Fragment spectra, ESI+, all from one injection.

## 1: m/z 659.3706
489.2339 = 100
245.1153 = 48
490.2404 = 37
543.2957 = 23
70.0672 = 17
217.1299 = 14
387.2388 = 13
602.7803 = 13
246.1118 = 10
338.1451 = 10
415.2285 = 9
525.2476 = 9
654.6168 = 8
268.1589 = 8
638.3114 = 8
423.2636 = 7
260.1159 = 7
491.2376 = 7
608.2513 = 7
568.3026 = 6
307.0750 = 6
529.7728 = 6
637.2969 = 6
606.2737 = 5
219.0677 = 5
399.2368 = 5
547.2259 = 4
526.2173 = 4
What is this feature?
Unassigned.

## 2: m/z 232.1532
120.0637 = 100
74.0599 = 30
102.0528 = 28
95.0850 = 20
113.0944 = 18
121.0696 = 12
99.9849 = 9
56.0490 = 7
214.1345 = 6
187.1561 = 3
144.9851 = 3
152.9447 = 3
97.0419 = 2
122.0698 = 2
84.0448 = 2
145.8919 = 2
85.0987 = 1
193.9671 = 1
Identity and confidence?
Ion formula C11H22NO4+; adduct and structure open. Class: Carboxylic acids and derivatives.
Peak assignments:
  56.0490 C3H6N+ (loss of C8H16O4)
  74.0599 C3H8NO+ (loss of C8H14O3)
  95.0850 C7H11+ (loss of C4H11NO4)
  102.0528 C4H8NO2+ (loss of C7H14O2)
  113.0944 C7H13O+ (loss of C4H9NO3)
  120.0637 C4H10NO3+ (loss of C7H12O)

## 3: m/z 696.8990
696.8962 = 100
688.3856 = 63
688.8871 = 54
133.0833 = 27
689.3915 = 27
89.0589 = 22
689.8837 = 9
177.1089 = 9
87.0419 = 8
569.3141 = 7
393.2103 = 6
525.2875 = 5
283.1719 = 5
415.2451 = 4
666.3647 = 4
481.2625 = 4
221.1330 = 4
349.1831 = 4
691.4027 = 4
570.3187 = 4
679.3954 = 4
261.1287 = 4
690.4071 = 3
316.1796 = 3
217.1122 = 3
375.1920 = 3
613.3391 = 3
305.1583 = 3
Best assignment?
Unknown.

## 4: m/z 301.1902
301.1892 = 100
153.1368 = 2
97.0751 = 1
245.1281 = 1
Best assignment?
Ion C18H25N2O2+, likely [M+H]+ of C18H24N2O2; structure open.
Peak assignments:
  97.0751 C5H9N2+
  153.1368 C9H17N2+ (loss of C9H8O2)
  301.1892 C18H25N2O2+ precursor
Candidates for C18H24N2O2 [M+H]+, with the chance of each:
  CCC(C)c1c(C)nn(C(=O)Cc2ccc(OC)cc2)c1C: 0.15
  not listed: 0.85

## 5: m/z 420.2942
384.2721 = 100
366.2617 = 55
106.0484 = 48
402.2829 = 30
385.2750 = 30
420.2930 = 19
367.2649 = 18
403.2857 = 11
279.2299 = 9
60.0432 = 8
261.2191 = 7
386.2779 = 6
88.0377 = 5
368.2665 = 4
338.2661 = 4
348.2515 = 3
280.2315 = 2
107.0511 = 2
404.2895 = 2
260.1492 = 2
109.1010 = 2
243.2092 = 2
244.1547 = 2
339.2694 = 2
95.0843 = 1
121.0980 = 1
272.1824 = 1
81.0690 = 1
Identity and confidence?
Best ion formula, uncertain: C21H42NO7+.
Peak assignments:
  60.0432 C2H6NO+
  88.0377 C3H6NO2+
  106.0484 C3H8NO3+
  261.2191 C18H29O+ (loss of C3H13NO6)
  279.2299 C18H31O2+ (loss of C3H11NO5)
  366.2617 C21H36NO4+ (loss of 3 H2O)
  384.2721 C21H38NO5+ (loss of 2 H2O)
  402.2829 C21H40NO6+ (loss of H2O)
  420.2930 C21H42NO7+ precursor

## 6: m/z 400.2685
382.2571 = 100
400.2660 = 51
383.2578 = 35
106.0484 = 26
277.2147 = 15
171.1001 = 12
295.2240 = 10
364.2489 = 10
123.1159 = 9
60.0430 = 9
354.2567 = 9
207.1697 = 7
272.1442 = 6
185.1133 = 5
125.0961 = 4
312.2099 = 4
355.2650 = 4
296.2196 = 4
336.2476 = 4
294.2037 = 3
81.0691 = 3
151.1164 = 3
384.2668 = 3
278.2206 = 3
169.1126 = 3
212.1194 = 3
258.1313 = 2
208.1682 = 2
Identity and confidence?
Ion C21H38NO6+, likely [M+H]+ of C21H37NO6; structure open.
Peak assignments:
  60.0430 C2H6NO+
  106.0484 C3H8NO3+
  123.1159 C9H15+
  171.1001 C9H15O3+
  277.2147 C18H29O2+ (loss of C3H9NO4)
  295.2240 C18H31O3+ (loss of C3H7NO3)
  382.2571 C21H36NO5+ (loss of H2O)
  400.2660 C21H38NO6+ precursor
Candidates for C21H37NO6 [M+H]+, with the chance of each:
  Myriocin-12-en, CCCCCCC(=O)C=CCCCCC=CCC(O)C(O)C(N)(CO)C(=O)O: 0.27
  not listed: 0.73

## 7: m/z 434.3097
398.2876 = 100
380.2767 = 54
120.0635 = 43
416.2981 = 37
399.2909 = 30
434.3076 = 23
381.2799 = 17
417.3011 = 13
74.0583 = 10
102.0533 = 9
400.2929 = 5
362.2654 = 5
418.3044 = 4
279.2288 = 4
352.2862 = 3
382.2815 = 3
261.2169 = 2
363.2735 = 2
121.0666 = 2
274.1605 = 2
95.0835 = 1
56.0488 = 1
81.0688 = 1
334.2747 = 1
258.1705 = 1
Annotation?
Best ion formula, uncertain: C22H44NO7+.
Peak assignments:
  74.0583 C3H8NO+
  102.0533 C4H8NO2+
  120.0635 C4H10NO3+
  362.2654 C22H36NO3+ (loss of H8O4)
  380.2767 C22H38NO4+ (loss of 3 H2O)
  398.2876 C22H40NO5+ (loss of 2 H2O)
  416.2981 C22H42NO6+ (loss of H2O)
  434.3076 C22H44NO7+ precursor

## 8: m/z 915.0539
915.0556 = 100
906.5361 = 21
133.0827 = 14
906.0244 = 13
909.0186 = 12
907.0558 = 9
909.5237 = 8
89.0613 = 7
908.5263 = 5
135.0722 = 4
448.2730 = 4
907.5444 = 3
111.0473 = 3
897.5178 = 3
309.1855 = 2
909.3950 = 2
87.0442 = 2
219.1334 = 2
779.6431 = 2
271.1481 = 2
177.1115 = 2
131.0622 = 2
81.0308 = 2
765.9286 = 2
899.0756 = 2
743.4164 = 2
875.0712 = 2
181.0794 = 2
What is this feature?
Not annotated.

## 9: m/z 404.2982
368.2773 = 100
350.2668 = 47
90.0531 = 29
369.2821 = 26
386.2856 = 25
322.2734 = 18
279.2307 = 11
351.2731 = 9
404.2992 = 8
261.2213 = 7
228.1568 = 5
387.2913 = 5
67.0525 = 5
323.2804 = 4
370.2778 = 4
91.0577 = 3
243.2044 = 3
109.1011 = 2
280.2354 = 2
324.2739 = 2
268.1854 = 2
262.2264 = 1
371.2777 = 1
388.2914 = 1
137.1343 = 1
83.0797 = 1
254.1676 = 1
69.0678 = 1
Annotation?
Ion C21H42NO6+, likely [M+H]+ of C21H41NO6; structure open. Class: Fatty Acyls.
Peak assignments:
  67.0525 C5H7+
  90.0531 C3H8NO2+
  228.1568 C12H22NO3+ (loss of C9H20O3)
  279.2307 C18H31O2+ (loss of C3H11NO4)
  350.2668 C21H36NO3+ (loss of 3 H2O)
  368.2773 C21H38NO4+ (loss of 2 H2O)
  386.2856 C21H40NO5+ (loss of H2O)
  404.2992 C21H42NO6+ precursor
Candidates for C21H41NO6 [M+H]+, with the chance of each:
  CCCCCCC(=O)CCCCCCCCCC(O)C(O)C(N)(CO)C(=O)O: 0.38
  Mycestericin B, CCCCCCC(O)CCCCCCC=CCC(O)C(O)C(N)(CO)C(=O)O: 0.25
  not listed: 0.37

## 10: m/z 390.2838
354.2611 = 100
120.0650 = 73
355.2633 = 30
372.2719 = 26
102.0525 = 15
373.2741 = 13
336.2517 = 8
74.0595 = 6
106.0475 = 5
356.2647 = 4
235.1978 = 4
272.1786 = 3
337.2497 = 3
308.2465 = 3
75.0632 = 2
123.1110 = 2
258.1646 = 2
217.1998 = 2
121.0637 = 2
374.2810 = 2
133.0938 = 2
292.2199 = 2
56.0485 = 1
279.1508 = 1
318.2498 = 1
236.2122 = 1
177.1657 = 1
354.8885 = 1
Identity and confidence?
Ion C20H40NO6+, likely [M+H]+ of C20H39NO6; structure open.
Peak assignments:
  74.0595 C3H8NO+
  120.0650 C4H10NO3+
  336.2517 C20H34NO3+ (loss of 3 H2O)
  354.2611 C20H36NO4+ (loss of 2 H2O)
  372.2719 C20H38NO5+ (loss of H2O)
Candidates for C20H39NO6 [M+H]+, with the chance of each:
  CC(O)C(NC(=O)CCCCCCCC(O)CCCCCCCO)C(=O)O (in silico): 0.06
  CC(O)C(NC(=O)CCCCCCCCC(O)CCCCCCO)C(=O)O (in silico): 0.04
  CCCCCCC(O)C(O)CCCCCCCC(=O)NC(C(=O)O)C(C)O (in silico): 0.04
  not listed: 0.86

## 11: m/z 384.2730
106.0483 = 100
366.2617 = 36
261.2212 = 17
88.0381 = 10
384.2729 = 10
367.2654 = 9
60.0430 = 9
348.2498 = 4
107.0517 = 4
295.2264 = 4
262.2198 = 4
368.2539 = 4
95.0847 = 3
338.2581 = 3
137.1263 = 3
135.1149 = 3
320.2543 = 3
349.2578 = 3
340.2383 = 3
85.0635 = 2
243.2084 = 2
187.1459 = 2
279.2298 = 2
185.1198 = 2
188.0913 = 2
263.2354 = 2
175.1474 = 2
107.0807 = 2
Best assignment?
Ion C21H38NO5+, likely [M+H]+ of C21H37NO5; structure open.
Peak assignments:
  60.0430 C2H6NO+
  88.0381 C3H6NO2+
  106.0483 C3H8NO3+
  348.2498 C21H34NO3+ (loss of 2 H2O)
  366.2617 C21H36NO4+ (loss of H2O)
  384.2729 C21H38NO5+ precursor

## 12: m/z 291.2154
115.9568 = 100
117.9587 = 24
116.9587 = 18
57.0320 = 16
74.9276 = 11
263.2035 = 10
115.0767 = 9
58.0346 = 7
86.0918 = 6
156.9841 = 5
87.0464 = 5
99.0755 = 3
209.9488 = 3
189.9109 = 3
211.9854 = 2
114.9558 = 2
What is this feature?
Unknown.

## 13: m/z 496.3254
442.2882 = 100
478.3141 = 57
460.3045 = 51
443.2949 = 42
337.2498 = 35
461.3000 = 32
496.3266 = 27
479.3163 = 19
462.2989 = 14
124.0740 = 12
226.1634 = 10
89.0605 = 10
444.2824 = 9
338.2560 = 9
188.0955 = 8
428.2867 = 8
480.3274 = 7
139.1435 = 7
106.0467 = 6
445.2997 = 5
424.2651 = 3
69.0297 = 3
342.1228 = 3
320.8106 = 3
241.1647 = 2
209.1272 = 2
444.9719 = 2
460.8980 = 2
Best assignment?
Ion C27H46NO7+, likely [M+H]+ of C27H45NO7; structure open. Class: Steroids and steroid derivatives.
Peak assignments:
  124.0740 C7H10NO+
  337.2498 C24H33O+ (loss of C3H13NO6)
  443.2949 C24H43O7+ (loss of C3H3N)
  478.3141 C27H44NO6+ (loss of H2O)
  496.3266 C27H46NO7+ precursor

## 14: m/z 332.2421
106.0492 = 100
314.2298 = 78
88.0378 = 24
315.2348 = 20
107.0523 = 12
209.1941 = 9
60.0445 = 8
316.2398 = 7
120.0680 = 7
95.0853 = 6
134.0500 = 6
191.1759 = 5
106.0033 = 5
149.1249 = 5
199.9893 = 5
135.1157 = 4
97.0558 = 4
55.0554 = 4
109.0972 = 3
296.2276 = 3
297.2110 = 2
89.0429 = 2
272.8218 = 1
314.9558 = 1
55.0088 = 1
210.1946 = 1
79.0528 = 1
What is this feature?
Ion C17H34NO5+, likely [M+H]+ of C17H33NO5; structure open.
Peak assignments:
  60.0445 C2H6NO+
  88.0378 C3H6NO2+
  95.0853 C7H11+
  106.0492 C3H8NO3+
  135.1157 C10H15+ (loss of C7H19NO5)
  314.2298 C17H32NO4+ (loss of H2O)

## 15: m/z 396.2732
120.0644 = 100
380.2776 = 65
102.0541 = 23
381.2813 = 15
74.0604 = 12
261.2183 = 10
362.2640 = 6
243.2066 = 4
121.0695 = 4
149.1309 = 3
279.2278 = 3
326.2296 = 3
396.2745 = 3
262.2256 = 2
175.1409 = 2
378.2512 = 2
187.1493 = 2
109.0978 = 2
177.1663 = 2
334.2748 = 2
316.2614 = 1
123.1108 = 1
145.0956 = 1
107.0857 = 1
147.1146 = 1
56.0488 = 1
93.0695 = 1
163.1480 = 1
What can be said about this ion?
Ion C22H38NO5+, likely [M+H]+ of C22H37NO5; structure open. Class: Carboxylic acids and derivatives.
Peak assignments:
  102.0541 C4H8NO2+
  120.0644 C4H10NO3+
  243.2066 C18H27+ (loss of C4H11NO5)
  261.2183 C18H29O+ (loss of C4H9NO4)
  396.2745 C22H38NO5+ precursor

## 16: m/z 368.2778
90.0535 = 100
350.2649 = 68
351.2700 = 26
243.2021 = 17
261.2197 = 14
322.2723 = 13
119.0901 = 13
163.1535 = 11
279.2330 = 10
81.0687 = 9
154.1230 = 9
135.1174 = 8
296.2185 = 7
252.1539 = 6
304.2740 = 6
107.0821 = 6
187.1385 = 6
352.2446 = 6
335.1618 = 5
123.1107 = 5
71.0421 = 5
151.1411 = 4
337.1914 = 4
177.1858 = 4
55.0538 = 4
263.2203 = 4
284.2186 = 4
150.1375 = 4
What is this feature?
Ion formula C21H38NO4+; adduct and structure open.
Peak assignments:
  55.0538 C4H7+
  81.0687 C6H9+
  90.0535 C3H8NO2+
  261.2197 C18H29O+ (loss of C3H9NO3)
  263.2203 C14H31O4+ (loss of C7H7N)
  284.2186 C16H30NO3+ (loss of C5H8O)
  296.2185 C17H30NO3+ (loss of C4H8O)
  322.2723 C20H36NO2+ (loss of CH2O2)
  350.2649 C21H36NO3+ (loss of H2O)
  352.2446 C20H34NO4+ (loss of CH4)

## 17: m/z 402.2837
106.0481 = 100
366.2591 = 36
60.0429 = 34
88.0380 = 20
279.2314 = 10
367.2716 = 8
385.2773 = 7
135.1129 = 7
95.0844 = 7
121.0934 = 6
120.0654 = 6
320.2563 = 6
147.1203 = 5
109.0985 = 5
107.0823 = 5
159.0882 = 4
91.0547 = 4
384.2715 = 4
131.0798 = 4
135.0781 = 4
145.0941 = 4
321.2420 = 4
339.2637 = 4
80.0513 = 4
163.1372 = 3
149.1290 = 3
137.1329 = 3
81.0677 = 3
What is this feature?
Ion formula C21H40NO6+; adduct and structure open.
Peak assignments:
  60.0429 C2H6NO+
  88.0380 C3H6NO2+
  95.0844 C7H11+
  106.0481 C3H8NO3+
  320.2563 C20H34NO2+ (loss of CH6O4)
  366.2591 C21H36NO4+ (loss of 2 H2O)
  384.2715 C21H38NO5+ (loss of H2O)

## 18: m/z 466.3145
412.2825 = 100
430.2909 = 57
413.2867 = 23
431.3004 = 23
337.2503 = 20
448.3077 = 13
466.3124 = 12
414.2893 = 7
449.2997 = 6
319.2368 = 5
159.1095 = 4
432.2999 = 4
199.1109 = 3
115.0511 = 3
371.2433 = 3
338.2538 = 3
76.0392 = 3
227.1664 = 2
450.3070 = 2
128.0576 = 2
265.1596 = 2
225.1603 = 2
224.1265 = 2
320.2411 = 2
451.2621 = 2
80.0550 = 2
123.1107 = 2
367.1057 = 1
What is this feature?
Formula C26H43NO6, ion [M+H]+. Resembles glycocholic acid (OC(=O)CNC(=O)CCC(C)C1CCC2C3C(O)CC4CC(O)CCC4(C)C3CC(O)C12C) but not peak for peak; possibly an isomer. The isomer glycohyocholic acid (CC(CCC(=O)NCC(=O)O)C1CCC2C3C(O)C(O)C4CC(O)CCC4(C)C3CCC12C) fits about as well. Compound class: Lipids and lipid-like molecules / Steroids and steroid derivatives.
Peak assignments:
  76.0392 C2H6NO2+
  337.2503 C24H33O+ (loss of C2H11NO5)
  412.2825 C26H38NO3+ (loss of 3 H2O)
  430.2909 C26H40NO4+ (loss of 2 H2O)
  431.3004 C26H41NO4+•
  466.3124 C26H44NO6+ precursor

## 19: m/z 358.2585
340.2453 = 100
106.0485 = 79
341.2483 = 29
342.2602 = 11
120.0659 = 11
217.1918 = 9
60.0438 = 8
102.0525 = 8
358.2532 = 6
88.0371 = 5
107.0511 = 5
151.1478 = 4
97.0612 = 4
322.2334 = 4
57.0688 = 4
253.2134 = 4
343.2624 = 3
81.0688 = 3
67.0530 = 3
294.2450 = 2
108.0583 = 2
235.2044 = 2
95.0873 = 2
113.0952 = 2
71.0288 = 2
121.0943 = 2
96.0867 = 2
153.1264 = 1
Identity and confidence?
Ion C19H36NO5+, likely [M+H]+ of C19H35NO5; structure open. Class: Carboxylic acids and derivatives.
Peak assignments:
  57.0688 C4H9+
  60.0438 C2H6NO+
  106.0485 C3H8NO3+
  217.1918 C16H25+ (loss of C3H11NO5)
  253.2134 C16H29O2+ (loss of C3H7NO3)
  322.2334 C19H32NO3+ (loss of 2 H2O)
  340.2453 C19H34NO4+ (loss of H2O)
  358.2532 C19H36NO5+ precursor

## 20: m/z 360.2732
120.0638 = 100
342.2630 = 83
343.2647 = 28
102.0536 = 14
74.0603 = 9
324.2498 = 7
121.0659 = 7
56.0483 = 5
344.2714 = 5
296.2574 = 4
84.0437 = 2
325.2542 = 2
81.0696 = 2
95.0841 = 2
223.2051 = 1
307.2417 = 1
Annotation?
Ion C19H38NO5+, likely [M+H]+ of C19H37NO5; structure open.
Peak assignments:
  56.0483 C3H6N+
  74.0603 C3H8NO+
  102.0536 C4H8NO2+
  120.0638 C4H10NO3+
  324.2498 C19H34NO3+ (loss of 2 H2O)

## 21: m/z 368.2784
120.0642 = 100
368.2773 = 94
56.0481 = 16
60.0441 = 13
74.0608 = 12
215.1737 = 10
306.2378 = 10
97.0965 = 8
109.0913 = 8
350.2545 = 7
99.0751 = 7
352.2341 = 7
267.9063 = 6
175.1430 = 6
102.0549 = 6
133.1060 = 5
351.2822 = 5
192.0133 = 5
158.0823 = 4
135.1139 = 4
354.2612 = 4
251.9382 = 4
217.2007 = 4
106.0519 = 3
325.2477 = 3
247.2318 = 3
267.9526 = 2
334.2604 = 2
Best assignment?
Ion formula C21H38NO4+; adduct and structure open. Class: Carboxylic acids and derivatives.
Peak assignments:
  56.0481 C3H6N+
  60.0441 C2H6NO+
  102.0549 C4H8NO2+
  120.0642 C4H10NO3+
  306.2378 C19H32NO2+ (loss of C2H6O2)
  368.2773 C21H38NO4+ precursor

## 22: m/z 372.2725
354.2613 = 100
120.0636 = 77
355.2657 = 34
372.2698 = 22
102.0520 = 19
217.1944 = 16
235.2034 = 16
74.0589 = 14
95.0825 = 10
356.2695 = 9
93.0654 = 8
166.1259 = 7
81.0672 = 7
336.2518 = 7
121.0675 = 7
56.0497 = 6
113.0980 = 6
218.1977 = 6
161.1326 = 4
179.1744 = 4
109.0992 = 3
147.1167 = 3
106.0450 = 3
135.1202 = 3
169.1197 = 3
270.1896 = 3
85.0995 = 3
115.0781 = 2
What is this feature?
Ion C20H38NO5+, likely [M+H]+ of C20H37NO5; structure open.
Peak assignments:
  56.0497 C3H6N+
  74.0589 C3H8NO+
  120.0636 C4H10NO3+
  235.2034 C16H27O+ (loss of C4H11NO4)
  336.2518 C20H34NO3+ (loss of 2 H2O)
  354.2613 C20H36NO4+ (loss of H2O)
  372.2698 C20H38NO5+ precursor
